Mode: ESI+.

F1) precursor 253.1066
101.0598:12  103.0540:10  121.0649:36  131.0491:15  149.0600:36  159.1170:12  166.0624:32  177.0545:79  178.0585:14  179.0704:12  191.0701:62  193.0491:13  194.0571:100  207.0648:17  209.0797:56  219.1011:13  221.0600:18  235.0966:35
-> Main product ions: 235.0966 C13H15O4+, 209.0797 C11H13O4+, 191.0701 C11H11O3+, 177.0545 C10H9O3+, 149.0600 C9H9O2+, 121.0649 C8H9O+. Likely formula C13H16O5 ([M+H]+, ion C13H17O5+). Eluted at 559 s.
Possible structures for C13H16O5 [M+H]+ (probability): COc1cc(C=CC=O)cc(OC)c1OCCO (in silico), p=0.12; not listed, p=0.88

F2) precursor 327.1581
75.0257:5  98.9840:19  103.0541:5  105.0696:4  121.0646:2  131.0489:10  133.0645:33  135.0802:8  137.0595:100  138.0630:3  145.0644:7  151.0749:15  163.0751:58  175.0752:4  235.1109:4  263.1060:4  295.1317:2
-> The ion is C20H23O4+. Eluted at 562 s.
Possible structures (probability): Secoisolariciresinol, COc1cc(CC(CO)C(CO)Cc2ccc(O)c(OC)c2)ccc1O as [M+H-2H2O]+, p=0.30; COc1ccc2c(c1)CC(C1COc3ccc(OC)cc3C1)CO2 as [M+H]+, p=0.03; not listed, p=0.67

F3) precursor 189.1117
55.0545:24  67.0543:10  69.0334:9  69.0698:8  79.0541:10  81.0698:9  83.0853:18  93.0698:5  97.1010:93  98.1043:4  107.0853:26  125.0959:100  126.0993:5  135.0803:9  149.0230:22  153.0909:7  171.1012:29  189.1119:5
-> [M+H]+, C9H16O4, O=C(O)CCCCCCCC(=O)O, Azelaic acid [level 2] In shorthand, FA 9:1;O2. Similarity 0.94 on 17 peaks. Eluted at 562 s.

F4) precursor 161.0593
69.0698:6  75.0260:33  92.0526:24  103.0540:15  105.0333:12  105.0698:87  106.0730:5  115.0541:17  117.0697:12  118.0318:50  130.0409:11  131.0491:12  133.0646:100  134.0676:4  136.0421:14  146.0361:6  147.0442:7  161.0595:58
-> The ion is C10H9O2+. Eluted at 562 s.

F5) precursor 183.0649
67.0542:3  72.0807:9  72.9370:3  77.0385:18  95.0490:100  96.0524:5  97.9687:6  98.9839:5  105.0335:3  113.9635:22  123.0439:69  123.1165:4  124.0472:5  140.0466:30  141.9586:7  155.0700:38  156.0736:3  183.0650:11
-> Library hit: Syringaldehyde; C9H10O4; [M+H]+; COc1cc(C=O)cc(OC)c1O. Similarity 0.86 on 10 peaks. Eluted at 564 s.

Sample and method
Organisms in the study include: Bacteria, Fungi
Instrument: Q Exactive Plus
Sample: method: reverse phase LC-MS/MS, Q Exactive Plus; extract: 50% methanol soak; material: wood shavings extract
Title: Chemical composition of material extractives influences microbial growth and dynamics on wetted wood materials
Keywords: metabolomics, built environment, wood
Accession: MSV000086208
